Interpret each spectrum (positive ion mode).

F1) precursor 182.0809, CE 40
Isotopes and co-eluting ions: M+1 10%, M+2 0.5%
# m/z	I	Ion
91.054	16	C7H7+ (loss of C2H5NO3)
119.049	34	C8H7O+ (loss of CH5NO2)
123.044	52	C7H7O2+ (loss of C2H5NO)
136.076	100	C8H10NO+ (loss of CH2O2)
147.044	18	C9H7O2+ (loss of H2O + NH3)
165.055	17	C9H9O3+ (loss of NH3)
Assignment: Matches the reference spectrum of Tyrosine. Formula C9H11NO3, ion [M+H]+, structure NC(Cc1ccc(O)cc1)C(=O)O. Observed at 8.4 min.

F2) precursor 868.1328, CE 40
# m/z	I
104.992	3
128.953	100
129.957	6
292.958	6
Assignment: Not annotated. Observed at 10.7 min.

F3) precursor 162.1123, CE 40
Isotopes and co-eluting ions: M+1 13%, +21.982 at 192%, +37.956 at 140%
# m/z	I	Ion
60.081	36	C3H10N+
80.948	3
85.028	17	C4H5O2+ (loss of C3H11NO)
102.091	14	C5H12NO+ (loss of C2H4O2)
103.039	55	C4H7O3+ (loss of C3H9N)
162.113	100	precursor
Assignment: Composition C7H16NO3+; not identified further. Observed at 9.9 min.

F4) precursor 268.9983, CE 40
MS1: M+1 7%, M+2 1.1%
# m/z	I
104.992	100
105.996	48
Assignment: No confident match or formula. Observed at 10.3 min.

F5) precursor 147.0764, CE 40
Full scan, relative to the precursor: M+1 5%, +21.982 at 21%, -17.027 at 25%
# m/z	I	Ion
84.044	100	C4H6NO+ (loss of CH5NO2)
101.071	5	C4H9N2O+ (loss of CH2O2)
102.055	5	C4H8NO2+ (loss of CH3NO)
104.992	4
105.996	3
130.050	53	C5H8NO3+ (loss of NH3)
Assignment: Best structure, with high confidence: Glutamine, NC(=O)CCC(N)C(=O)O (C5H10N2O3, [M+H]+). Likely class: Carboxylic acids and derivatives. Observed at 10.6 min.
Candidates for C5H10N2O3 [M+H]+, with the chance of each: Glutamine, NC(=O)CCC(N)C(=O)O: 0.91; other: 0.09

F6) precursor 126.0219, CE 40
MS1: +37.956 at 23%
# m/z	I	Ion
108.011	57	C2H6NO2S+ (loss of H2O)
108.044	14
126.022	100	precursor
Assignment: Best structure, with high confidence: Taurine, NCCS(=O)(=O)O (C2H7NO3S, [M+H]+). Observed at 9.1 min.
Candidates for C2H7NO3S [M+H]+, with the chance of each: Taurine, NCCS(=O)(=O)O: 0.90; other: 0.10

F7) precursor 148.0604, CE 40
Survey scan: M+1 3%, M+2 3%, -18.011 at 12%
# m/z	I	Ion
62.982	3
84.044	100	C4H6NO+ (loss of CH2O2 + H2O)
102.055	25	C4H8NO2+ (loss of CH2O2)
130.050	16	C5H8NO3+ (loss of H2O)
Assignment: [M+H]+, C5H9NO4, NC(CCC(=O)O)C(=O)O, glutamic acid [level 2]. (Carboxylic acids and derivatives). Observed at 11.4 min.

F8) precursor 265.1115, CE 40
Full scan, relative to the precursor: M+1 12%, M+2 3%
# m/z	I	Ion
81.045	7	C4H5N2+
122.071	100	C6H8N3+
144.048	22	C6H10NOS+
Assignment: Composition C12H17N4OS+; not identified further. Likely class: Diazines. Observed at 8.9 min.

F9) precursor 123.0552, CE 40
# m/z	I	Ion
80.049	10	C5H6N+ (loss of HNCO)
82.026	10
96.045	4	C5H6NO+ (loss of HCN)
123.055	100	precursor
Assignment: Composition C6H7N2O+; not identified further. Observed at 10.9 min.

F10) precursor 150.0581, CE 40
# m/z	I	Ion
56.050	99	C3H6N+ (loss of C2H6O2S)
61.011	33	C2H5S+ (loss of C3H7NO2)
62.982	42
66.042	27
84.044	100	C4H6NO+ (loss of CH6OS)
104.053	64	C4H10NS+ (loss of CH2O2)
108.081	33
119.019	30
120.003	61
132.102	67
Assignment: Composition C5H12NO2S+; not identified further. Likely class: Carboxylic acids and derivatives. Observed at 11.4 min.

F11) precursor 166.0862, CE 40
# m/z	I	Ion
79.893	9
82.945	7
86.867	7
93.014	7
120.081	100	C8H10N+ (loss of CH2O2)
135.877	7
Assignment: C9H12NO2+; most likely C9H11NO2 as [M+H]+. No structure assigned. Observed at 9.7 min.
Candidates for C9H11NO2 [M+H]+, with the chance of each: Phenylalanine, NC(Cc1ccccc1)C(=O)O: 0.28; other: 0.72

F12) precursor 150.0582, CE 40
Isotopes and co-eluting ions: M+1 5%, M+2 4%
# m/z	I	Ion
56.050	100	C3H6N+ (loss of C2H6O2S)
61.011	46	C2H5S+ (loss of C3H7NO2)
74.024	5	C2H4NO2+ (loss of C3H8S)
74.060	7	C3H8NO+ (loss of C2H4OS)
87.026	16	C4H7S+ (loss of CH5NO2)
102.055	27	C4H8NO2+ (loss of CH4S)
104.053	81	C4H10NS+ (loss of CH2O2)
133.032	52	C5H9O2S+ (loss of NH3)
150.058	8	precursor
Assignment: Putatively Methionine (C5H11NO2S, [M+H]+): CSCCC(N)C(=O)O. Class: Organic acids and derivatives / Carboxylic acids and derivatives. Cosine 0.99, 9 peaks. Observed at 8.1 min.

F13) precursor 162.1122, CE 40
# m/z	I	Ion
56.050	11	C3H6N+
72.081	7	C4H10N+ (loss of C3H6O3)
84.044	70	C4H6NO+ (loss of C3H10O2)
88.076	14	C4H10NO+ (loss of C3H6O2)
98.060	6	C5H8NO+ (loss of C2H8O2)
100.076	47	C5H10NO+ (loss of C2H6O2)
102.055	9	C4H8NO2+ (loss of C3H8O)
116.071	26	C5H10NO2+ (loss of C2H6O)
118.086	10	C5H12NO2+ (loss of C2H4O)
162.113	100	precursor
Assignment: Composition C7H16NO3+; not identified further. Observed at 8.1 min.

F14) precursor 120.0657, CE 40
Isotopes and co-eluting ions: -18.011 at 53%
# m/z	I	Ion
56.050	61	C3H6N+ (loss of CH2O2 + H2O)
57.034	3
74.060	100	C3H8NO+ (loss of CH2O2)
84.044	6	C4H6NO+ (loss of 2 H2O)
102.055	20	C4H8NO2+ (loss of H2O)
120.064	6	precursor
Assignment: C4H10NO3+; most likely C4H9NO3 as [M+H]+. No structure assigned. Likely class: Carboxylic acids and derivatives. Observed at 9.9 min.

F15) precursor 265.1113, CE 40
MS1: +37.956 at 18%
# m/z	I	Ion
59.061	4	C2H7N2+
81.045	4	C4H5N2+
122.071	100	C6H8N3+
144.048	21	C6H10NOS+
265.115	15
Assignment: Composition C12H17N4OS+; not identified further. Observed at 8.5 min.

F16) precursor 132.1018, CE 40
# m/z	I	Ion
69.070	7	C5H9+ (loss of CH5NO2)
86.096	100	C5H12N+ (loss of CH2O2)
87.055	4
90.055	91	C3H8NO2+ (loss of C3H6)
Assignment: C6H14NO2+; most likely C6H13NO2 as [M+H]+. No structure assigned. Likely class: Carboxylic acids and derivatives. Observed at 9.8 min.
Candidates for C6H13NO2 [M+H]+, with the chance of each: Leucine, CC(C)CC(N)C(=O)O: 0.28; Isoleucine, CCC(C)C(N)C(=O)O: 0.06; other: 0.66

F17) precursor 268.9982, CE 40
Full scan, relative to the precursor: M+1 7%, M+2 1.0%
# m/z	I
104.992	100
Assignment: No confident match or formula. Observed at 9.8 min.

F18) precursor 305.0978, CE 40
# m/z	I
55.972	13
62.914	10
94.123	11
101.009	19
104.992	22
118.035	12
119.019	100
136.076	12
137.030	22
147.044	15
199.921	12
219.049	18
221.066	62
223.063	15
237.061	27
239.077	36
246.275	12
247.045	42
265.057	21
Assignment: Not annotated. Observed at 8.5 min.

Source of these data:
Species: Mus musculus
Instrument: Thermo Q Exactive Plus Orbitrap
Study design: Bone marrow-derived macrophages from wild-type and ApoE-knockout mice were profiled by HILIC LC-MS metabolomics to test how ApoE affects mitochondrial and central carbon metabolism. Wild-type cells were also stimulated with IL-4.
This injection: material: bone marrow-derived macrophages; treatment: untreated; genotype: ApoE knockout; chromatography: HILIC; XBridge Amide (100 x 4.6mm, 3.5um)
Title: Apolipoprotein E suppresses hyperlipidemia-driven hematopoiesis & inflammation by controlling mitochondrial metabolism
